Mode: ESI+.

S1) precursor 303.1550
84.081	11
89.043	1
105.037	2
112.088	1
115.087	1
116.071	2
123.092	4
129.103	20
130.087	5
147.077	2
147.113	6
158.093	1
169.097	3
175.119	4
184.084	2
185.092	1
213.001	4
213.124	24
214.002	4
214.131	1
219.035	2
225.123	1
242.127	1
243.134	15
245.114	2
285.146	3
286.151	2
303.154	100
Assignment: Ion formula probably C13H23N2O6+. Estimated probability 0.71. Retention time: 0.3 min.
Fragment ions: 84.081: C5H10N+ | 115.087: C5H11N2O+ (loss of C8H12O5) | 116.071: C5H10NO2+ (loss of C8H13NO4) | 123.092: C7H11N2+ (loss of C6H12O6) | 129.103: C6H13N2O+ (loss of C7H10O5) | 130.087: C6H12NO2+ (loss of C7H11NO4) | 147.077: C5H11N2O3+ (loss of C8H12O3) | 147.113: C6H15N2O2+ (loss of C7H8O4) | 169.097: C8H13N2O2+ (loss of C5H10O4) | 185.092: C8H13N2O3+ (loss of C5H10O3) | 213.124: C10H17N2O3+ (loss of C3H6O3) | 225.123: C11H17N2O3+ (loss of C2H6O3) | 243.134: C11H19N2O4+ (loss of C2H4O2) | 245.114: C10H17N2O5+ (loss of C3H6O) | 285.146: C13H21N2O5+ (loss of H2O) | 303.154: precursor

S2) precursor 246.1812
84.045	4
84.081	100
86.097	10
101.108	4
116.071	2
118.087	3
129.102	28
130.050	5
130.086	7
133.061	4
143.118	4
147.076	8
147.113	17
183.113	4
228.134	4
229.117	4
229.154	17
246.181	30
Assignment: Likely formula C11H23N3O3 ([M+H]+, ion C11H24N3O3+). Class: Carboxylic acids and derivatives. Estimated probability 0.95. Retention time: 0.3 min.
Candidates for C11H23N3O3 [M+H]+, with the chance of each: Lysylvaline, CC(C)C(NC(=O)C(N)CCCCN)C(=O)O 0.30 | Valyllysine, CC(C)C(N)C(=O)NC(CCCCN)C(=O)O 0.05 | other 0.65
Fragment ions: 84.081: C5H10N+ (loss of C6H14N2O3) | 86.097: C5H12N+ (loss of C6H12N2O3) | 101.108: C5H13N2+ (loss of C6H11NO3) | 129.102: C6H13N2O+ (loss of C5H11NO2) | 130.050: C5H8NO3+ (loss of C6H16N2) | 130.086: C6H12NO2+ (loss of C5H12N2O) | 133.061: C4H9N2O3+ (loss of C7H15N) | 147.076: C5H11N2O3+ (loss of C6H13N) | 147.113: C6H15N2O2+ (loss of C5H9NO) | 229.154: C11H21N2O3+ (loss of NH3) | 246.181: precursor

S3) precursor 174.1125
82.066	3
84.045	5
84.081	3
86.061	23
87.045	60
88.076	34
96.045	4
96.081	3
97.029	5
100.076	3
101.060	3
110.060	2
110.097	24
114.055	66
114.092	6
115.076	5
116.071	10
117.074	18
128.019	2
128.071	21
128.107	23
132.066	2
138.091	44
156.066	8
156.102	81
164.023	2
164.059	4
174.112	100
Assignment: Likely formula C8H15NO3 ([M+H]+, ion C8H16NO3+). Estimated probability 0.87. Retention time: 0.4 min.
Fragment ions: 84.045: C4H6NO+ (loss of C4H10O2) | 86.061: C4H8NO+ (loss of C4H8O2) | 87.045: C4H7O2+ (loss of C4H9NO) | 88.076: C4H10NO+ (loss of C4H6O2) | 96.045: C5H6NO+ (loss of C3H10O2) | 97.029: C5H5O2+ (loss of C3H11NO) | 100.076: C5H10NO+ (loss of C3H6O2) | 110.097: C7H12N+ (loss of CH2O2 + H2O) | 114.055: C5H8NO2+ (loss of C3H8O) | 114.092: C6H12NO+ (loss of C2H4O2) | 115.076: C6H11O2+ (loss of C2H5NO) | 116.071: C5H10NO2+ (loss of C3H6O) | 128.071: C6H10NO2+ (loss of C2H6O) | 128.107: C7H14NO+ (loss of CH2O2) | 138.091: C8H12NO+ (loss of 2 H2O) | 156.102: C8H14NO2+ (loss of H2O) | 174.112: precursor

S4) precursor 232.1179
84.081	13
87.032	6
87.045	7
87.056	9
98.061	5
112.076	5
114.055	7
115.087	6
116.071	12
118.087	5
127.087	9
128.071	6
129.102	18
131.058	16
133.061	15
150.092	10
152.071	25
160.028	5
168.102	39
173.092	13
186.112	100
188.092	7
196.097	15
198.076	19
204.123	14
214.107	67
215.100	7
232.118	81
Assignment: Composition C10H18NO5+; not identified further. Class: Carboxylic acids and derivatives. Estimated probability 1.00. Retention time: 0.4 min.
Fragment ions: 84.081: C5H10N+ (loss of C5H8O5) | 87.045: C4H7O2+ (loss of C6H11NO3) | 98.061: C5H8NO+ (loss of C5H10O4) | 112.076: C6H10NO+ (loss of C4H8O4) | 114.055: C5H8NO2+ (loss of C5H10O3) | 116.071: C5H10NO2+ (loss of C5H8O3) | 118.087: C5H12NO2+ (loss of C5H6O3) | 128.071: C6H10NO2+ (loss of C4H8O3) | 150.092: C9H12NO+ (loss of CH6O4) | 152.071: C8H10NO2+ (loss of C2H8O3) | 168.102: C9H14NO2+ (loss of CH2O2 + H2O) | 186.112: C9H16NO3+ (loss of CH2O2) | 188.092: C8H14NO4+ (loss of C2H4O) | 196.097: C10H14NO3+ (loss of 2 H2O) | 198.076: C9H12NO4+ (loss of CH6O) | 204.123: C9H18NO4+ (loss of CO) | 214.107: C10H16NO4+ (loss of H2O) | 232.118: precursor

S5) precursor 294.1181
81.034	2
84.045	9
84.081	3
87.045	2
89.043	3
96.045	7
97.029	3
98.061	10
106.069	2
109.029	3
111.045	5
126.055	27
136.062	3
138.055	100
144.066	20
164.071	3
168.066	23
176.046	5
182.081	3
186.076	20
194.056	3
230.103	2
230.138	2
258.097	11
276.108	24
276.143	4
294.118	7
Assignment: Likely formula C11H19NO8 ([M+H]+, ion C11H20NO8+). Estimated probability 0.99. Retention time: 0.4 min.
Candidates for C11H19NO8 [M+H]+, with the chance of each: N-Acetylmuramic Acid, CC(=O)NC1C(O)OC(CO)C(O)C1OC(C)C(=O)O 0.26 | CC(=O)NC1C(O)OC(CO)C(O)C1OC(=O)C(C)O 0.04 | CC(=O)N(C(=O)C(C)O)C1C(O)OC(CO)C(O)C1O (in silico) 0.03 | other 0.67
Fragment ions: 84.045: C4H6NO+ | 96.045: C5H6NO+ (loss of C6H14O7) | 98.061: C5H8NO+ (loss of C6H12O7) | 111.045: C6H7O2+ (loss of C5H13NO6) | 126.055: C6H8NO2+ (loss of C5H12O6) | 138.055: C7H8NO2+ (loss of C4H12O6) | 144.066: C6H10NO3+ (loss of C5H10O5) | 168.066: C8H10NO3+ (loss of C3H10O5) | 186.076: C8H12NO4+ (loss of C3H8O4) | 258.097: C11H16NO6+ (loss of 2 H2O) | 276.108: C11H18NO7+ (loss of H2O) | 294.118: precursor

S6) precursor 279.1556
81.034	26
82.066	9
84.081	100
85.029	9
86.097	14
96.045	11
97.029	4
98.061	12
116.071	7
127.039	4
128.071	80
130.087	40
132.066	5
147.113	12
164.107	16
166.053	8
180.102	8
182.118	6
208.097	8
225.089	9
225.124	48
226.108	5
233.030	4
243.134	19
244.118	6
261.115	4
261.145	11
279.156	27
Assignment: Likely formula C11H22N2O6 ([M+H]+, ion C11H23N2O6+). Class: Carboxylic acids and derivatives. Estimated probability 0.98. Retention time: 0.4 min.
Candidates for C11H22N2O6 [M+H]+, with the chance of each: NC(CCCCNCC(=O)C(O)C(O)CO)C(=O)O 0.40 | NC(CCCCNCC1(O)OCC(O)C1O)C(=O)O 0.23 | other 0.37
Fragment ions: 81.034: C5H5O+ (loss of C6H18N2O5) | 82.066: C5H8N+ (loss of C6H15NO6) | 84.081: C5H10N+ (loss of C6H13NO6) | 85.029: C4H5O2+ (loss of C7H18N2O4) | 86.097: C5H12N+ (loss of C6H11NO6) | 96.045: C5H6NO+ (loss of C6H17NO5) | 97.029: C5H5O2+ (loss of C6H18N2O4) | 98.061: C5H8NO+ (loss of C6H15NO5) | 116.071: C5H10NO2+ (loss of C6H13NO4) | 128.071: C6H10NO2+ (loss of C5H13NO4) | 130.087: C6H12NO2+ (loss of C5H11NO4) | 132.066: C5H10NO3+ (loss of C6H13NO3) | 147.113: C6H15N2O2+ (loss of C5H8O4) | 164.107: C10H14NO+ (loss of CH9NO5) | 180.102: C10H14NO2+ (loss of CH9NO4) | 182.118: C10H16NO2+ (loss of CH7NO4) | 208.097: C11H14NO3+ (loss of H9NO3) | 225.124: C11H17N2O3+ (loss of 3 H2O) | 226.108: C11H16NO4+ (loss of 2 H2O + NH3) | 243.134: C11H19N2O4+ (loss of 2 H2O) | 244.118: C11H18NO5+ (loss of H2O + NH3) | 261.145: C11H21N2O5+ (loss of H2O) | 279.156: precursor

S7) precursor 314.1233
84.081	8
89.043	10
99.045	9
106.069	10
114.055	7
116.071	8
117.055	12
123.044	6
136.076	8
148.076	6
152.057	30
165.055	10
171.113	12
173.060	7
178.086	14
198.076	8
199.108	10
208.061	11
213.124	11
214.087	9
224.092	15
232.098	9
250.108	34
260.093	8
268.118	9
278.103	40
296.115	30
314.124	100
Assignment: Likely formula C14H19NO7 ([M+H]+, ion C14H20NO7+). Estimated probability 0.82. Retention time: 0.4 min.
Fragment ions: 84.081: C5H10N+ | 99.045: C5H7O2+ | 114.055: C5H8NO2+ | 116.071: C5H10NO2+ (loss of C9H10O5) | 117.055: C5H9O3+ (loss of C9H11NO4) | 123.044: C7H7O2+ (loss of C7H13NO5) | 136.076: C8H10NO+ (loss of C6H10O6) | 148.076: C9H10NO+ (loss of C5H10O6) | 165.055: C9H9O3+ (loss of C5H11NO4) | 173.060: C11H9O2+ (loss of C3H11NO5) | 178.086: C10H12NO2+ (loss of C4H8O5) | 198.076: C9H12NO4+ (loss of C5H8O3) | 208.061: C10H10NO4+ (loss of C4H10O3) | 214.087: C13H12NO2+ (loss of CH8O5) | 224.092: C11H14NO4+ (loss of C3H6O3) | 232.098: C13H14NO3+ (loss of CH6O4) | 250.108: C13H16NO4+ (loss of CH2O2 + H2O) | 260.093: C14H14NO4+ (loss of 3 H2O) | 268.118: C13H18NO5+ (loss of CH2O2) | 278.103: C14H16NO5+ (loss of 2 H2O) | 296.115: C14H18NO6+ (loss of H2O) | 314.124: precursor

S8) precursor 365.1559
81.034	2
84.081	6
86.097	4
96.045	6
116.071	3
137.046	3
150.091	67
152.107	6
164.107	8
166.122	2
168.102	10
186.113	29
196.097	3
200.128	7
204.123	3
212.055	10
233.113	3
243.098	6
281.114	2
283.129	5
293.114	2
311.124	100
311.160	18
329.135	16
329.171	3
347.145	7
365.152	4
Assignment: Likely formula C14H24N2O9 ([M+H]+, ion C14H25N2O9+). Class: Carboxylic acids and derivatives. Estimated probability 0.94. Retention time: 0.4 min.
Fragment ions: 84.081: C5H10N+ | 86.097: C5H12N+ | 96.045: C5H6NO+ | 150.091: C9H12NO+ | 152.107: C9H14NO+ | 164.107: C10H14NO+ | 168.102: C9H14NO2+ (loss of C5H11NO7) | 186.113: C9H16NO3+ (loss of C5H9NO6) | 200.128: C10H18NO3+ (loss of C4H7NO6) | 243.098: C10H15N2O5+ (loss of C4H10O4) | 283.129: C13H19N2O5+ (loss of CH6O4) | 311.124: C14H19N2O6+ (loss of 3 H2O) | 329.135: C14H21N2O7+ (loss of 2 H2O) | 347.145: C14H23N2O8+ (loss of H2O)

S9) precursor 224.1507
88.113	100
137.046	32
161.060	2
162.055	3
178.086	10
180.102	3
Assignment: Unassigned. Retention time: 0.5 min.

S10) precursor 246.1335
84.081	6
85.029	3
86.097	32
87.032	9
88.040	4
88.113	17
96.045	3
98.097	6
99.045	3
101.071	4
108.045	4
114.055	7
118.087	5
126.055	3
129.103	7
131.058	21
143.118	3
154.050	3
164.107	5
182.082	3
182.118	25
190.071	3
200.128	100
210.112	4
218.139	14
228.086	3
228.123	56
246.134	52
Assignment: Composition C11H20NO5+; not identified further. Class: Carboxylic acids and derivatives. Estimated probability 1.00. Retention time: 0.5 min.
Fragment ions: 84.081: C5H10N+ (loss of C6H10O5) | 86.097: C5H12N+ (loss of C6H8O5) | 88.113: C5H14N+ (loss of C6H6O5) | 98.097: C6H12N+ (loss of C5H8O5) | 114.055: C5H8NO2+ (loss of C6H12O3) | 118.087: C5H12NO2+ (loss of C6H8O3) | 164.107: C10H14NO+ (loss of CH6O4) | 182.118: C10H16NO2+ (loss of CH2O2 + H2O) | 200.128: C10H18NO3+ (loss of CH2O2) | 218.139: C10H20NO4+ (loss of CO) | 228.123: C11H18NO4+ (loss of H2O) | 246.134: precursor

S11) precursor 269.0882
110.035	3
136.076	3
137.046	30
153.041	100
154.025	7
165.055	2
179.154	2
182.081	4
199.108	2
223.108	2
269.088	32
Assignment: Likely formula C10H12N4O5 ([M+H]+, ion C10H13N4O5+). Estimated probability 0.92. Retention time: 0.6 min.
Fragment ions: 137.046: C5H5N4O+ (loss of C5H8O4) | 153.041: C5H5N4O2+ (loss of C5H8O3) | 154.025: C5H4N3O3+ (loss of C5H9NO2) | 182.081: C9H12NO3+ (loss of CHN3O2) | 269.088: precursor

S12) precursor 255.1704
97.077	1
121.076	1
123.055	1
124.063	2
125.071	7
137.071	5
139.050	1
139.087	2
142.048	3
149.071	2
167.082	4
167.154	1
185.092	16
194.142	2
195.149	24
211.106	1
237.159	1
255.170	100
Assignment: Composition C13H23N2O3+; not identified further. Estimated probability 0.94. Retention time: 0.7 min.
Fragment ions: 121.076: C7H9N2+ (loss of C6H14O3) | 123.055: C6H7N2O+ (loss of C7H16O2) | 124.063: C6H8N2O+• | 125.071: C6H9N2O+ (loss of C7H14O2) | 137.071: C7H9N2O+ (loss of C6H14O2) | 139.087: C7H11N2O+ (loss of C6H12O2) | 167.082: C8H11N2O2+ (loss of C5H12O) | 167.154: C10H19N2+ (loss of C3H4O3) | 185.092: C8H13N2O3+ (loss of C5H10) | 195.149: C11H19N2O+ (loss of C2H4O2) | 255.170: precursor

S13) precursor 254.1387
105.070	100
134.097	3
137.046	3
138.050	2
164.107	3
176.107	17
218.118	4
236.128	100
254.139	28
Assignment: Likely formula C13H19NO4 ([M+H]+, ion C13H20NO4+). Class: Benzene and substituted derivatives. Estimated probability 0.98. Retention time: 0.8 min.
Fragment ions: 105.070: C8H9+ (loss of C5H11NO4) | 176.107: C11H14NO+ (loss of C2H6O3) | 236.128: C13H18NO3+ (loss of H2O) | 254.139: precursor

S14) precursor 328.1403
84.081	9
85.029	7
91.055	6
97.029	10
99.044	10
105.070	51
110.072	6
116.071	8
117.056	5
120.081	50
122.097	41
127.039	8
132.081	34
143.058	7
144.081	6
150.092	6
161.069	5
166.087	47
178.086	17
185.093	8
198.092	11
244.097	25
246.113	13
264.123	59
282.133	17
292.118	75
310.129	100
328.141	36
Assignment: Ion formula probably C15H22NO7+. Estimated probability 0.63. Retention time: 0.9 min.
Fragment ions: 84.081: C5H10N+ | 85.029: C4H5O2+ | 91.055: C7H7+ | 97.029: C5H5O2+ | 99.044: C5H7O2+ | 105.070: C8H9+ | 116.071: C5H10NO2+ | 117.056: C5H9O3+ | 120.081: C8H10N+ | 122.097: C8H12N+ | 127.039: C6H7O3+ | 132.081: C9H10N+ (loss of C6H12O7) | 144.081: C10H10N+ (loss of C5H12O7) | 150.092: C9H12NO+ (loss of C6H10O6) | 166.087: C9H12NO2+ (loss of C6H10O5) | 178.086: C10H12NO2+ (loss of C5H10O5) | 198.092: C13H12NO+ (loss of C2H10O6) | 244.097: C14H14NO3+ (loss of CH8O4) | 246.113: C14H16NO3+ (loss of CH6O4) | 264.123: C14H18NO4+ (loss of CH2O2 + H2O) | 282.133: C14H20NO5+ (loss of CH2O2) | 292.118: C15H18NO5+ (loss of 2 H2O) | 310.129: C15H20NO6+ (loss of H2O) | 328.141: precursor

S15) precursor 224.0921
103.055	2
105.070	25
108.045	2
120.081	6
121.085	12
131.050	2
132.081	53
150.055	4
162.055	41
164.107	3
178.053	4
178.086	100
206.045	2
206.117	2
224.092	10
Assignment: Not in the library, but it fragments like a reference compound (O=C(O)C(Cc1ccccc1)NCC(O)CO) offset by -16.0313 = -CH4. That gives C11H13NO4 ([M+H]+). The link is tentative. Retention time: 1.0 min.
Fragment ions: 103.055: C8H7+ (loss of C3H7NO4) | 105.070: C8H9+ (loss of C3H5NO4) | 120.081: C8H10N+ (loss of C3H4O4) | 131.050: C9H7O+ (loss of C2H7NO3) | 132.081: C9H10N+ (loss of C2H4O4) | 162.055: C9H8NO2+ (loss of C2H6O2) | 178.086: C10H12NO2+ (loss of CH2O2) | 224.092: precursor

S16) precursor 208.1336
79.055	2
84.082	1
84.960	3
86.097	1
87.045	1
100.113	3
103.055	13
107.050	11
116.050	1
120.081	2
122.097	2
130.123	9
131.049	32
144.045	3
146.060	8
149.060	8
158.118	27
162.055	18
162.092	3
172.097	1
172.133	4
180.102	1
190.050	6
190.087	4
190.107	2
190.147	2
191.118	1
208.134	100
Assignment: Composition C12H18NO2+; not identified further. Estimated probability 0.98. Retention time: 1.1 min.
Fragment ions: 79.055: C6H7+ (loss of C6H11NO2) | 86.097: C5H12N+ (loss of C7H6O2) | 87.045: C4H7O2+ (loss of C8H11N) | 100.113: C6H14N+ (loss of C6H4O2) | 103.055: C8H7+ (loss of C4H11NO2) | 107.050: C7H7O+ (loss of C5H11NO) | 120.081: C8H10N+ (loss of C4H8O2) | 122.097: C8H12N+ (loss of C4H6O2) | 131.049: C9H7O+ (loss of C3H11NO) | 146.060: C9H8NO+ (loss of C3H10O) | 149.060: C9H9O2+ (loss of C3H9N) | 158.118: C8H16NO2+ (loss of C4H2) | 162.092: C10H12NO+ (loss of C2H6O) | 208.134: precursor

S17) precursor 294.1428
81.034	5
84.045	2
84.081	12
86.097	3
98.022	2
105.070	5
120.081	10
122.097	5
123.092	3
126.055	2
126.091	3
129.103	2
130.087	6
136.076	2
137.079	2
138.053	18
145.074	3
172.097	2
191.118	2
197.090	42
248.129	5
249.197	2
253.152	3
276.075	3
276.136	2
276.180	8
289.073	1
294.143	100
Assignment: Likely formula C12H21N3O4 ([M+Na]+, ion C12H21N3NaO4+). Estimated probability 0.97. Retention time: 1.1 min.
Candidates for C12H21N3O4 [M+Na]+, with the chance of each: Gly-Val-Pro, CC(C)C(NC(=O)CN)C(=O)N1CCCC1C(=O)O 0.44 | other 0.56
Fragment ions: 81.034: C5H5O+ | 84.081: C5H10N+ | 86.097: C5H12N+ | 105.070: C8H9+ (loss of C4H12N3NaO4) | 120.081: C8H10N+ (loss of C4H11N2NaO4) | 122.097: C8H12N+ (loss of C4H9N2NaO4) | 123.092: C7H11N2+ (loss of C5H10NNaO4) | 126.055: C6H8NO2+ (loss of C6H13N2NaO2) | 126.091: C7H12NO+ (loss of C5H9N2NaO3) | 130.087: C6H12NO2+ (loss of C6H9N2NaO2) | 136.076: C8H10NO+ (loss of C4H11N2NaO3) | 138.053: C5H9NNaO2+ (loss of C7H12N2O2) | 145.074: C7H10N2Na+ (loss of C5H11NO4) | 172.097: C8H14NO3+ (loss of C4H7N2NaO) | 191.118: C11H15N2O+ (loss of CH6NNaO3) | 197.090: C7H14N2NaO3+ (loss of C5H7NO) | 294.143: precursor

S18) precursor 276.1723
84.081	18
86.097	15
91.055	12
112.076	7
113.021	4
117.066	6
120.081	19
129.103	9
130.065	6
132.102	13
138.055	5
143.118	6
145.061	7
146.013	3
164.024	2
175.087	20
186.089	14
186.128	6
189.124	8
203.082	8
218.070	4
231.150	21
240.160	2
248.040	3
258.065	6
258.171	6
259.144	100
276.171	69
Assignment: Composition C15H22N3O2+; not identified further. Class: Carboxylic acids and derivatives. Estimated probability 1.00. Retention time: 1.2 min.
Candidates for C15H21N3O2 [M+H]+, with the chance of each: 3-(4-aminobutyl)-6-benzylpiperazine-2,5-dione, NCCCCC1NC(=O)C(Cc2ccccc2)NC1=O 0.41 | other 0.59
Fragment ions: 84.081: C5H10N+ (loss of C10H12N2O2) | 86.097: C5H12N+ (loss of C10H10N2O2) | 91.055: C7H7+ (loss of C8H15N3O2) | 112.076: C6H10NO+ (loss of C9H12N2O) | 117.066: C4H9N2O2+ (loss of C11H13N) | 120.081: C8H10N+ (loss of C7H12N2O2) | 129.103: C6H13N2O+ (loss of C9H9NO) | 130.065: C9H8N+ (loss of C6H14N2O2) | 132.102: C6H14NO2+ (loss of C9H8N2) | 138.055: C7H8NO2+ (loss of C8H14N2) | 143.118: C7H15N2O+ (loss of C8H7NO) | 175.087: C10H11N2O+ (loss of C5H11NO) | 186.128: C13H16N+ (loss of C2H6N2O2) | 203.082: C11H11N2O2+ (loss of C4H11N) | 231.150: C14H19N2O+ (loss of CH3NO) | 259.144: C15H19N2O2+ (loss of NH3) | 276.171: precursor

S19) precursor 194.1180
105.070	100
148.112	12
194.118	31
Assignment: Likely formula C11H15NO2 ([M+H]+, ion C11H16NO2+). Estimated probability 0.91. Retention time: 1.2 min.
Fragment ions: 105.070: C8H9+ (loss of C3H7NO2) | 148.112: C10H14N+ (loss of CH2O2) | 194.118: precursor

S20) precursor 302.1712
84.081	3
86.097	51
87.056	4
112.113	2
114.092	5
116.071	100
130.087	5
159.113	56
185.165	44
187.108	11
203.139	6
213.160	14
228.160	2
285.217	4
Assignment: Likely formula C13H23N3O5 ([M+H]+, ion C13H24N3O5+). Estimated probability 0.99. Retention time: 1.2 min.
Candidates for C13H23N3O5 [M+H]+, with the chance of each: Ser-Val-Pro, CC(C)C(NC(=O)C(N)CO)C(=O)N1CCCC1C(=O)O 0.30 | Val-Ser-Pro, CC(C)C(N)C(=O)NC(CO)C(=O)N1CCCC1C(=O)O 0.06 | other 0.64
Fragment ions: 86.097: C5H12N+ | 87.056: C3H7N2O+ | 114.092: C6H12NO+ (loss of C7H12N2O4) | 116.071: C5H10NO2+ (loss of C8H14N2O3) | 130.087: C6H12NO2+ (loss of C7H12N2O3) | 159.113: C7H15N2O2+ (loss of C6H9NO3) | 185.165: C10H21N2O+ (loss of C3H3NO4) | 187.108: C8H15N2O3+ (loss of C5H9NO2) | 203.139: C9H19N2O3+ (loss of C4H5NO2) | 213.160: C11H21N2O2+ (loss of C2H3NO3)

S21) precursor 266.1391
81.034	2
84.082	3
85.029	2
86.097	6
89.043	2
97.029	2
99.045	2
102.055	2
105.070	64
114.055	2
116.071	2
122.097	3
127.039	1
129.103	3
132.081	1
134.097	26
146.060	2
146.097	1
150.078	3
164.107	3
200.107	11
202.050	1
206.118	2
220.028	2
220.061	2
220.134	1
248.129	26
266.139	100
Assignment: Composition C14H20NO4+; not identified further. Estimated probability 1.00. Retention time: 1.3 min.
Fragment ions: 84.082: C5H10N+ (loss of C9H10O4) | 86.097: C5H12N+ (loss of C9H8O4) | 105.070: C8H9+ (loss of C6H11NO4) | 122.097: C8H12N+ (loss of C6H8O4) | 134.097: C9H12N+ (loss of C5H8O4) | 164.107: C10H14NO+ (loss of C4H6O3) | 200.107: C13H14NO+ (loss of CH6O3) | 248.129: C14H18NO3+ (loss of H2O) | 266.139: precursor

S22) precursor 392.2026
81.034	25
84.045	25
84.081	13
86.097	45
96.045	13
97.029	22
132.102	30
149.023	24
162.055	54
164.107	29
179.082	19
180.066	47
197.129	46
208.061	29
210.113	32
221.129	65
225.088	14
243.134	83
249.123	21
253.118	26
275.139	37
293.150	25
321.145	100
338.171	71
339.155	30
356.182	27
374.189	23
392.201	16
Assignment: Composition C16H30N3O8+; not identified further. This ion alone may not settle the call. Estimated probability 0.92. Retention time: 1.3 min.
Fragment ions: 81.034: C5H5O+ | 84.045: C4H6NO+ | 84.081: C5H10N+ | 86.097: C5H12N+ | 96.045: C5H6NO+ | 97.029: C5H5O2+ | 132.102: C6H14NO2+ | 149.023: C8H5O3+ | 162.055: C9H8NO2+ | 164.107: C10H14NO+ | 179.082: C9H11N2O2+ | 180.066: C9H10NO3+ | 197.129: C10H17N2O2+ (loss of C6H13NO6) | 208.061: C10H10NO4+ (loss of C6H20N2O4) | 210.113: C11H16NO3+ (loss of C5H14N2O5) | 243.134: C11H19N2O4+ (loss of C5H11NO4) | 249.123: C13H17N2O3+ (loss of C3H13NO5) | 275.139: C15H19N2O3+ (loss of CH11NO5) | 293.150: C15H21N2O4+ (loss of CH9NO4) | 321.145: C16H21N2O5+ (loss of H9NO3) | 338.171: C16H24N3O5+ (loss of 3 H2O) | 339.155: C16H23N2O6+ (loss of 2 H2O + NH3) | 356.182: C16H26N3O6+ (loss of 2 H2O) | 392.201: precursor

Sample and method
Organism or sample type: Mus musculus
Mass spectrometer: Q Exactive
Study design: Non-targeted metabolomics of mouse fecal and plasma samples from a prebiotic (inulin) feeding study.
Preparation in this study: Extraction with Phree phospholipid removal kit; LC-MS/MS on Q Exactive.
Extract: Phree phospholipid removal kit
Material: feces
Treatment: inulin prebiotic
Title: Plasma and Fecal Samples
